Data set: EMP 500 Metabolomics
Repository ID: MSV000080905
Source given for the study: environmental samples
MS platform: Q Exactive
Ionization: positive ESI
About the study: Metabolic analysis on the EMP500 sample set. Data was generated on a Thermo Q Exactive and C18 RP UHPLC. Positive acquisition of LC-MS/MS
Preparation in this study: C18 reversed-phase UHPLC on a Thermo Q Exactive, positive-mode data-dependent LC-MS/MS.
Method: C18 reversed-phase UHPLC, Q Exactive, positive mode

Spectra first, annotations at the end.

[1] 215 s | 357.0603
[81.070,2%], [93.070,2%], [95.086,2%], [233.154,2%], [285.039,100%] C15H9O6+ (loss of C3H4O2), [286.042,6%], [289.179,8%], [303.049,25%] C15H11O7+ (loss of C3H2O), [339.050,34%] C18H11O7+ (loss of H2O), [340.053,3%]
[2] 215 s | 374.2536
[67.055,64%] C5H7+, [81.070,83%] C6H9+, [93.070,80%] C7H9+, [95.086,67%] C7H11+, [97.065,86%] C6H9O+, [107.086,100%] C8H11+, [133.101,66%] C10H13+, [285.038,92%], [289.179,62%] C18H25O3+ (loss of CH11NO3), [339.050,67%]
[3] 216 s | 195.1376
[58.066,33%], [67.055,26%] C5H7+, [73.029,18%] C3H5O2+, [81.070,37%] C6H9+, [89.060,100%], [93.070,28%] C7H9+, [113.964,38%], [133.086,25%], [135.044,95%], [136.047,21%]
[4] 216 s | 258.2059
[81.070,10%] C6H9+, [83.086,7%] C6H11+, [95.085,7%] C7H11+, [107.085,7%] C8H11+, [121.101,7%] C9H13+, [163.148,18%] C12H19+ (loss of C2H9NO3), [173.132,8%] C13H17+ (loss of CH11NO3), [180.175,20%] C12H22N+ (loss of C2H6O3), [181.159,10%] C12H21O+ (loss of C2H7NO2), [226.180,100%] C13H24NO2+ (loss of CH4O)
[5] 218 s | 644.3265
[69.034,64%] C4H5O+, [97.028,77%] C5H5O2+, [127.039,42%] C6H7O3+, [133.101,43%] C10H13+, [147.117,55%] C11H15+, [173.045,96%] C7H9O5+, [189.164,84%] C14H21+, [213.164,83%] C16H21+, [231.175,100%] C16H23O+, [333.204,41%] C20H29O4+
[6] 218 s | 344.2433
[67.054,16%] C5H7+, [81.070,27%] C6H9+, [89.060,100%], [95.086,25%] C7H11+, [107.085,20%] C8H11+, [109.065,22%] C7H9O+, [119.086,17%] C9H11+, [133.086,60%], [267.159,41%] C15H23O4+ (loss of C3H11NO), [327.201,23%]
[7] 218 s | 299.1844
[89.060,13%] C4H9O2+, [107.086,13%] C8H11+, [111.044,11%] C6H7O2+, [137.060,100%] C8H9O2+, [185.133,11%] C14H17+, [201.091,10%] C13H13O2+ (loss of C3H14O3), [203.143,12%] C14H19O+ (loss of C2H8O4), [213.128,11%] C15H17O+ (loss of CH10O4), [249.148,52%] C15H21O3+ (loss of CH6O2), [267.159,93%] C15H23O4+ (loss of CH4O)
[8] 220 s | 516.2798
[93.070,27%] C7H9+, [95.085,34%] C7H11+, [119.085,31%] C9H11+, [133.101,50%] C10H13+, [147.117,60%] C11H15+, [171.117,39%] C13H15+, [189.164,80%] C14H21+, [203.179,27%] C15H23+, [213.164,97%] C16H21+, [231.174,100%] C16H23O+
[9] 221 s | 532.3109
[93.070,40%] C7H9+, [97.028,46%] C5H5O2+, [129.055,40%] C6H9O3+, [133.101,56%] C10H13+, [147.117,60%] C11H15+, [171.117,41%] C13H15+, [175.060,60%] C7H11O5+, [189.164,75%] C14H21+, [213.164,91%] C16H21+, [231.174,100%] C16H23O+
[10] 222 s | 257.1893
[89.060,44%], [93.070,35%] C7H9+, [121.101,95%] C9H13+, [135.080,66%] C9H11O+, [145.101,37%] C11H13+, [157.101,35%] C12H13+, [173.132,38%] C13H17+ (loss of C5H8O), [199.148,44%] C15H19+ (loss of C3H6O), [239.149,36%], [257.190,100%] precursor
[11] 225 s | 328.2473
[67.055,63%] C5H7+, [81.070,100%] C6H9+, [93.070,88%] C7H9+, [95.085,74%] C7H11+, [105.070,62%] C8H9+, [119.085,68%] C9H11+, [121.101,58%] C9H13+, [133.101,67%] C10H13+, [147.117,56%] C11H15+, [275.200,68%] C18H27O2+ (loss of 2 H2O + NH3)
[12] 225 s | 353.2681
[67.055,71%] C5H7+, [81.070,100%] C6H9+, [93.070,45%] C7H9+, [95.085,91%] C7H11+, [107.085,46%] C8H11+, [109.101,65%] C8H13+, [121.101,49%] C9H13+, [135.117,48%] C10H15+, [261.221,99%] C18H29O+ (loss of C3H8O3), [353.269,46%] precursor
[13] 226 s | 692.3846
[81.070,47%] C6H9+, [95.085,46%] C7H11+, [97.028,44%] C5H5O2+, [109.101,33%] C8H13+, [121.101,31%] C9H13+, [135.117,31%] C10H15+, [243.211,35%] C18H27+, [261.221,100%] C18H29O+, [335.257,30%] C21H35O3+, [353.269,37%] C21H37O4+
[14] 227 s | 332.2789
[67.055,43%] C5H7+, [71.086,34%] C5H11+, [81.070,64%] C6H9+, [95.085,49%] C7H11+, [99.080,41%] C6H11O+, [109.101,38%] C8H13+, [147.117,24%] C11H15+, [149.060,33%], [261.221,24%] C18H29O+ (loss of H9NO3), [279.231,100%] C18H31O2+ (loss of 2 H2O + NH3)
[15] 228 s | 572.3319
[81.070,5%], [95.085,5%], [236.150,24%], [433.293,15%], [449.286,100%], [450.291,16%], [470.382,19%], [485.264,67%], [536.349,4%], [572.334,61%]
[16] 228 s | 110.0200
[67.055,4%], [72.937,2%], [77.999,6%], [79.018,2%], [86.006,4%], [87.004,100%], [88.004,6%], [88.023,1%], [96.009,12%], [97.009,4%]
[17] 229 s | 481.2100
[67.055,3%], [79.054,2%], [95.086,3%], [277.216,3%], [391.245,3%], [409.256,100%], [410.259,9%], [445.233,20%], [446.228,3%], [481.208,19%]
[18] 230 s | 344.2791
[81.070,86%] C6H9+, [93.070,77%] C7H9+, [95.085,83%] C7H11+, [107.085,72%] C8H11+, [121.101,94%] C9H13+, [135.117,81%] C10H15+, [147.117,65%] C11H15+, [149.132,61%] C11H17+, [277.216,100%] C18H29O2+ (loss of CH9NO2), [291.231,78%] C19H31O2+ (loss of 2 H2O + NH3)
[19] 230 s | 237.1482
[81.034,22%] C5H5O+, [117.070,23%] C9H9+, [131.085,28%] C10H11+, [141.070,12%] C11H9+ (loss of C3H12O3), [145.101,62%] C11H13+ (loss of C3H8O3), [149.096,17%] C10H13O+ (loss of C4H8O2), [159.117,58%] C12H15+ (loss of C2H6O3), [169.101,51%] C13H13+ (loss of CH8O3), [187.112,100%] C13H15O+ (loss of CH6O2), [219.138,37%] C14H19O2+ (loss of H2O)
[20] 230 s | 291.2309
[67.054,31%] C5H7+, [79.054,51%] C6H7+, [81.070,49%] C6H9+, [93.070,93%] C7H9+, [95.085,44%] C7H11+, [107.085,64%] C8H11+, [121.101,85%] C9H13+, [135.117,78%] C10H15+, [149.132,53%] C11H17+, [291.231,100%] precursor

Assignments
1 (357.0603): Ion formula C18H13O8+; adduct and structure open.
2 (374.2536): Likely formula C19H32O6 ([M+NH4]+, ion C19H36NO6+).
3 (195.1376): Ion formula C12H19O2+; adduct and structure open.
4 (258.2059): Likely formula C14H27NO3 ([M+H]+, ion C14H28NO3+).
Structure candidates for C14H27NO3 [M+H]+, most likely first: COC(=O)CCCCCCCCCCCC(N)=O (in silico): 0.09; 14-amino-14-oxotetradecanoic acid, NC(=O)CCCCCCCCCCCCC(=O)O (in silico): 0.03; other: 0.88
5 (644.3265): Likely formula C31H46O13 ([M+NH4]+, ion C31H50NO13+).
6 (344.2433): Likely formula C18H30O5 ([M+NH4]+, ion C18H34NO5+).
7 (299.1844): Ion formula C16H27O5+; adduct and structure open.
8 (516.2798): Likely formula C25H38O10 ([M+NH4]+, ion C25H42NO10+).
9 (532.3109): Likely formula C26H42O10 ([M+NH4]+, ion C26H46NO10+).
10 (257.1893): Ion formula C18H25O+; adduct and structure open.
11 (328.2473): Likely formula C18H30O4 ([M+NH4]+, ion C18H34NO4+).
12 (353.2681): Ion formula C21H37O4+; adduct and structure open. Co-elutes with 13, which gives this ion as a fragment: possibly formed in the source.
13 (692.3846): Likely formula C33H54O14 ([M+NH4]+, ion C33H58NO14+).
14 (332.2789): Likely formula C18H34O4 ([M+NH4]+, ion C18H38NO4+).
15 (572.3319): Not annotated.
16 (110.0200): No annotation.
17 (481.2100): No confident match or formula.
18 (344.2791): Likely formula C19H34O4 ([M+NH4]+, ion C19H38NO4+).
19 (237.1482): Ion formula C14H21O3+; adduct and structure open.
20 (291.2309): Ion formula C19H31O2+; adduct and structure open. Co-elutes with 18, which gives this ion as a fragment: possibly formed in the source.
